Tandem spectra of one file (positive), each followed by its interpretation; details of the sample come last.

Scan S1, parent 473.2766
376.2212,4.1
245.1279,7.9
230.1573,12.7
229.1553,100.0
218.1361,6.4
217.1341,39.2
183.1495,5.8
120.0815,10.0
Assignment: Ion C25H37N4O5+, likely [M+H]+ of C25H36N4O5; structure open. RT 4.7 min.
Annotated peaks: 376.2212: C20H30N3O4+ (loss of C5H7NO); 229.1553: C11H21N2O3+; 217.1341: C13H17N2O+; 183.1495: C10H19N2O+; 120.0815: C8H10N+
Ranked candidates for C25H36N4O5 [M+H]+: CCC(C)C(NC(=O)C1CCCN1C(=O)C(Cc1ccccc1)NC(=O)C1CCCN1)C(=O)O (in silico), p=19%; CC(C)CC(NC(=O)C1CCCN1C(=O)C(Cc1ccccc1)NC(=O)C1CCCN1)C(=O)O (in silico), p=3%; other, p=78%

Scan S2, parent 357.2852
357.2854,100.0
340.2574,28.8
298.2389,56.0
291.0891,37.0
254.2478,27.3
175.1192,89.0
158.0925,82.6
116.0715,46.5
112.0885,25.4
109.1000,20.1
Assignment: Level 3: C18H36N4O3 | [M+H]+ | Arg-C12:0 or isomer | CCCCCCCCCCCC(=O)NC(CCCN=C(N)N)C(=O)O Chain isomers are possible. RT 6.3 min.
Annotated peaks: 357.2854: precursor; 340.2574: C18H34N3O3+ (loss of NH3); 298.2389: C17H32NO3+ (loss of CH5N3); 254.2478: C16H32NO+ (loss of C2H5N3O2); 175.1192: C6H15N4O2+ (loss of C12H22O); 158.0925: C6H12N3O2+ (loss of C12H25NO); 116.0715: C5H10NO2+; 109.1000: C8H13+

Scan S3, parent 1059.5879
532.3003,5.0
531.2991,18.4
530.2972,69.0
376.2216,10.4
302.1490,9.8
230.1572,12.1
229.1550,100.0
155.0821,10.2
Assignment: Composition C54H79N10O12+; not identified further. Likely class: Polypeptides. RT 4.8 min.
Annotated peaks: 155.0821: C7H11N2O2+

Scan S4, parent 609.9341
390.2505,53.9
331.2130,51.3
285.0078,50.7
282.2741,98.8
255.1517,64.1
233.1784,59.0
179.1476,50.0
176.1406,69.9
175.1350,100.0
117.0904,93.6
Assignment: No annotation. RT 8.5 min.

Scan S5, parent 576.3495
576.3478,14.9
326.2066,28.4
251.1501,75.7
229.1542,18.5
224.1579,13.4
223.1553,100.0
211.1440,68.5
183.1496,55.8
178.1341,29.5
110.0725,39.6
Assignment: Ion C28H46N7O6+, likely [M+H]+ of C28H45N7O6; structure open. RT 4.1 min.
Annotated peaks: 576.3478: precursor; 229.1542: C11H21N2O3+; 211.1440: C11H19N2O2+; 183.1496: C10H19N2O+; 178.1341: C10H16N3+; 110.0725: C5H8N3+
Ranked candidates for C28H45N7O6 [M+H]+: CC(C)CC(NC(=O)C1CCCN1C(=O)C(CC(C)C)NC(=O)C(N)Cc1cnc[nH]1)C(=O)N1CCCC1C(=O)O, p=30%; CC(C)CC(N)C(=O)NC(Cc1cnc[nH]1)C(=O)N1CCCC1C(=O)NC(CC(C)C)C(=O)N1CCCC1C(=O)O (in silico), p=4%; other, p=66%

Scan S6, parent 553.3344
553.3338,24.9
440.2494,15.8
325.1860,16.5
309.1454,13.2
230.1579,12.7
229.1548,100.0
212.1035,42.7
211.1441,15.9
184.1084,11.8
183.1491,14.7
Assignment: Ion C26H45N6O7+, likely [M+H]+ of C26H44N6O7; structure open. RT 4.2 min.
Annotated peaks: 553.3338: precursor; 440.2494: C20H34N5O6+ (loss of C6H11NO); 309.1454: C15H21N2O5+; 229.1548: C11H21N2O3+; 212.1035: C9H14N3O3+; 211.1441: C11H19N2O2+; 184.1084: C8H14N3O2+; 183.1491: C10H19N2O+

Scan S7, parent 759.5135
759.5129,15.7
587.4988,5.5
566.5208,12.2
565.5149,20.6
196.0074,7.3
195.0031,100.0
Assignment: Ion C39H77NaO10P+, likely [M+Na]+ of C39H77O10P; structure open. RT 8.6 min.
Annotated peaks: 759.5129: precursor; 195.0031: C3H9NaO6P+

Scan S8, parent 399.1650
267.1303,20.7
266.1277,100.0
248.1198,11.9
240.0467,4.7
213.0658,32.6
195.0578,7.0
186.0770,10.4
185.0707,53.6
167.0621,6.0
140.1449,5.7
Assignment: Ion C20H23N4O5+, likely [M+H]+ of C20H22N4O5; structure open. RT 6.0 min.
Annotated peaks: 266.1277: C16H16N3O+ (loss of C4H7NO4); 248.1198: C16H14N3+ (loss of C4H9NO5); 213.0658: C12H9N2O2+ (loss of C8H14N2O3); 195.0578: C12H7N2O+; 186.0770: C8H12NO4+; 185.0707: C11H9N2O+; 167.0621: C11H7N2+
Ranked candidates for C20H22N4O5 [M+H]+: CC(C)C(NC(=O)c1cc2c(cn1)[nH]c1ccccc12)C(=O)NC(CO)C(=O)O (in silico), p=20%; other, p=80%

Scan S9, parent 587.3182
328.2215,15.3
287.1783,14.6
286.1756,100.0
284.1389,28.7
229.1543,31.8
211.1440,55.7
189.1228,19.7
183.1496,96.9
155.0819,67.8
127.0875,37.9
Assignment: Ion C29H43N6O7+, likely [M+H]+ of C29H42N6O7; structure open. Likely class: Polypeptides. RT 4.6 min.
Annotated peaks: 229.1543: C11H21N2O3+; 211.1440: C11H19N2O2+; 183.1496: C10H19N2O+; 155.0819: C7H11N2O2+; 127.0875: C6H11N2O+
Ranked candidates for C29H42N6O7 [M+H]+: CC(C)CC(NC(=O)C1CCCN1C(=O)C(Cc1ccccc1)NC(=O)C1CCCN1C(=O)CN)C(=O)NCC(=O)O (in silico), p=9%; CCC(C)C(NC(=O)C1CCCN1C(=O)C(Cc1ccccc1)NC(=O)C1CCCN1C(=O)CN)C(=O)NCC(=O)O (in silico), p=3%; other, p=88%

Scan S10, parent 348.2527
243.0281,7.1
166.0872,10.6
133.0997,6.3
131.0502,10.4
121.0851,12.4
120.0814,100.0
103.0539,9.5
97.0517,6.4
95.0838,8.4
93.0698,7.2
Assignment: C21H33NO3, [M+H]+: N-Dodecanoylphenylalanine or an isomer (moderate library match). CCCCCCCCCCCC(=O)NC(Cc1ccccc1)C(=O)O Chain, branch and double-bond positions are not determined. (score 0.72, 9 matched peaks). RT 7.9 min.
Annotated peaks: 166.0872: C9H12NO2+ (loss of C12H22O); 131.0502: C9H7O+; 120.0814: C8H10N+; 103.0539: C8H7+; 93.0698: C7H9+

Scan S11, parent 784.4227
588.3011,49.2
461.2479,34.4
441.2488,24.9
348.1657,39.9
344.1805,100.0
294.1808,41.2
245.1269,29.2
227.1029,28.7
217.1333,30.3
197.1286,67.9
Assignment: Ion C39H58N7O10+, likely [M+H]+ of C39H57N7O10; structure open. RT 5.1 min.
Annotated peaks: 217.1333: C13H17N2O+; 197.1286: C10H17N2O2+
Ranked candidates for C39H57N7O10 [M+H]+: CC(C)C(NC(=O)C(CCC(=O)O)NC(=O)C1CCCN1C(=O)C(Cc1ccccc1)NC(=O)C1CCCN1C(=O)C(NC(=O)C1CCCN1)C(C)C)C(=O)O (in silico), p=7%; CC(C)C(N)C(=O)N1CCCC1C(=O)N1CCCC1C(=O)NC(Cc1ccccc1)C(=O)N1CCCC1C(=O)NC(CCC(=O)O)C(=O)NC(C(=O)O)C(C)C (in silico), p=4%; other, p=89%

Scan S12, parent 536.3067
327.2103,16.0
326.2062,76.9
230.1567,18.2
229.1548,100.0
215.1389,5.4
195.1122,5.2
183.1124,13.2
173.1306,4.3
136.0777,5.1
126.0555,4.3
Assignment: Ion C26H42N5O7+, likely [M+H]+ of C26H41N5O7; structure open. Likely class: Polypeptides. RT 5.1 min.
Annotated peaks: 229.1548: C11H21N2O3+; 215.1389: C10H19N2O3+; 183.1124: C9H15N2O2+; 173.1306: C8H17N2O2+; 136.0777: C8H10NO+; 126.0555: C6H8NO2+
Ranked candidates for C26H41N5O7 [M+H]+: CCC(C)C(NC(=O)C1CCCN1C(=O)C1CCCN1C(=O)C(NC(=O)C1CCC(=O)N1)C(C)C)C(=O)O (in silico), p=10%; CC(C)CC(NC(=O)C1CCCN1C(=O)C1CCCN1C(=O)C(NC(=O)C1CCC(=O)N1)C(C)C)C(=O)O (in silico), p=6%; other, p=84%

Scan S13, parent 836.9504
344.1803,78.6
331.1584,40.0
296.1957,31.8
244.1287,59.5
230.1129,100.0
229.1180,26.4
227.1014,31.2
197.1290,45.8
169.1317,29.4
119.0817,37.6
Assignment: Unassigned. RT 5.4 min.

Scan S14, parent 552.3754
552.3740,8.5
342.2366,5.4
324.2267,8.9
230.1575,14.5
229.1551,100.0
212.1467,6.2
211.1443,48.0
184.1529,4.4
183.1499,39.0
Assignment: Ion C28H50N5O6+, likely [M+H]+ of C28H49N5O6; structure open. Likely class: Carboxylic acids and derivatives. RT 5.1 min.
Annotated peaks: 552.3740: precursor; 229.1551: C11H21N2O3+; 211.1443: C11H19N2O2+; 183.1499: C10H19N2O+
Ranked candidates for C28H49N5O6 [M+H]+: CC(C)CC(N)C(=O)N1CCCC1C(=O)NC(CC(C)C)C(=O)N1CCCC1C(=O)NC(CC(C)C)C(=O)O, p=33%; CCC(C)C(N)C(=O)N1CCCC1C(=O)NC(C(=O)N1CCCC1C(=O)NC(C(=O)O)C(C)CC)C(C)CC (in silico), p=10%; other, p=57%

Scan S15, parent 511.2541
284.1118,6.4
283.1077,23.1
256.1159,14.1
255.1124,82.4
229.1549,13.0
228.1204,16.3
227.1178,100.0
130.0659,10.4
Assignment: Ion C27H35N4O6+, likely [M+H]+ of C27H34N4O6; structure open. RT 5.5 min.
Annotated peaks: 229.1549: C11H21N2O3+; 227.1178: C14H15N2O+; 130.0659: C9H8N+

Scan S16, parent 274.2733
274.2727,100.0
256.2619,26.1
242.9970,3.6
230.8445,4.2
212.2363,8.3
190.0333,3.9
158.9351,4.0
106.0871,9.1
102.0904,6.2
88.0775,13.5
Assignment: Composition C16H36NO2+; not identified further. RT 6.4 min.
Annotated peaks: 274.2727: precursor; 256.2619: C16H34NO+ (loss of H2O); 212.2363: C14H30N+ (loss of C2H6O2); 106.0871: C4H12NO2+ (loss of C12H24); 102.0904: C5H12NO+ (loss of C11H24O); 88.0775: C4H10NO+ (loss of C12H26O)
Ranked candidates: Lauryldiethanolamine, CCCCCCCCCCCCN(CCO)CCO as [M+H]+, p=26%; Palmitic acid, CCCCCCCCCCCCCCCC(=O)O as [M+NH4]+, p=20%; other, p=54%

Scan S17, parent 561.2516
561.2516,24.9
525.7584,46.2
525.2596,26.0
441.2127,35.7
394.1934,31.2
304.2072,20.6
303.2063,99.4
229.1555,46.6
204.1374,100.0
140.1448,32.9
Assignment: Precursor ion composition C33H35F2N2O4+; no structure assigned. RT 5.9 min.
Annotated peaks: 561.2516: precursor; 229.1555: C11H21N2O3+; 204.1374: C13H18NO+; 140.1448: C9H18N+

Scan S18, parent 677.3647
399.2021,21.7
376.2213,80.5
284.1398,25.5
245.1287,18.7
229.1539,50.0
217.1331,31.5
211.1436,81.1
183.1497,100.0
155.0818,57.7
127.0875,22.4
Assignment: Ion C36H49N6O7+, likely [M+H]+ of C36H48N6O7; structure open. Likely class: Polypeptides. RT 5.3 min.
Annotated peaks: 284.1398: C16H18N3O2+; 245.1287: C14H17N2O2+; 229.1539: C11H21N2O3+; 217.1331: C13H17N2O+; 211.1436: C11H19N2O2+; 183.1497: C10H19N2O+; 155.0818: C7H11N2O2+; 127.0875: C6H11N2O+

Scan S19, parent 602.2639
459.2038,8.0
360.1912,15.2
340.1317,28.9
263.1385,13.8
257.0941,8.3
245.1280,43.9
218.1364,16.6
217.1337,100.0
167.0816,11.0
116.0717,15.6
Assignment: Ion C29H40N5O7S+, likely [M+H]+ of C29H39N5O7S; structure open. RT 5.0 min.
Annotated peaks: 217.1337: C13H17N2O+; 167.0816: C8H11N2O2+; 116.0717: C5H10NO2+
Ranked candidates for C29H39N5O7S [M+H]+: CSCCC(NC(=O)C1CCC(=O)N1)C(=O)N1CCCC1C(=O)NC(Cc1ccccc1)C(=O)N1CCCC1C(=O)O (in silico), p=22%; other, p=78%

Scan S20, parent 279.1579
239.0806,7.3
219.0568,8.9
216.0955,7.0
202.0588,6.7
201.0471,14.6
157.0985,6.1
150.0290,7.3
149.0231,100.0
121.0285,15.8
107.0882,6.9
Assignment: Ion C16H23O4+, likely [M+H]+ of C16H22O4; structure open. Likely class: Benzene and substituted derivatives. RT 7.9 min.
Annotated peaks: 149.0231: C8H5O3+ (loss of C8H18O); 121.0285: C7H5O2+ (loss of C9H18O2)
Ranked candidates for C16H22O4 [M+H]+: Dibutyl phthalate, CCCCOC(=O)c1ccccc1C(=O)OCCCC, p=18%; Octyl hydrogen phthalate, CCCCCCCCOC(=O)c1ccccc1C(=O)O, p=4%; Diisobutyl phthalate, CC(C)COC(=O)c1ccccc1C(=O)OCC(C)C, p=3%; other, p=75%

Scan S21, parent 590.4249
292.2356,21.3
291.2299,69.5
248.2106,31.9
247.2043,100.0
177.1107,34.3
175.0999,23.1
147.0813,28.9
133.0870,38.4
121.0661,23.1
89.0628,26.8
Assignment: Composition C31H60NO9+; not identified further. RT 7.9 min.
Annotated peaks: 291.2299: C19H31O2+; 247.2043: C17H27O+; 147.0813: C10H11O+; 121.0661: C8H9O+

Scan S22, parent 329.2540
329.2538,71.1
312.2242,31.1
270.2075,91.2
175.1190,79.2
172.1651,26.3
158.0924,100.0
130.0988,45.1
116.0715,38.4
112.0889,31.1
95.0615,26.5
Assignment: Formula C16H32N4O3, ion [M+H]+. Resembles C10:0 N-Acyl Arginine (CCCCCCCCCC(=O)NC(CCCN=C(N)N)C(=O)O) but not peak for peak; possibly an isomer. RT 5.6 min.
Annotated peaks: 329.2538: precursor; 270.2075: C15H28NO3+ (loss of CH5N3); 175.1190: C6H15N4O2+ (loss of C10H18O); 158.0924: C6H12N3O2+ (loss of C10H21NO); 130.0988: C5H12N3O+ (loss of C11H21NO2); 116.0715: C5H10NO2+; 95.0615: C5H7N2+

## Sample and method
Instrument: maxis
Preparation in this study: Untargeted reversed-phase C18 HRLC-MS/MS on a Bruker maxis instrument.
Medium: CA-MHB
Run type: medium control
Data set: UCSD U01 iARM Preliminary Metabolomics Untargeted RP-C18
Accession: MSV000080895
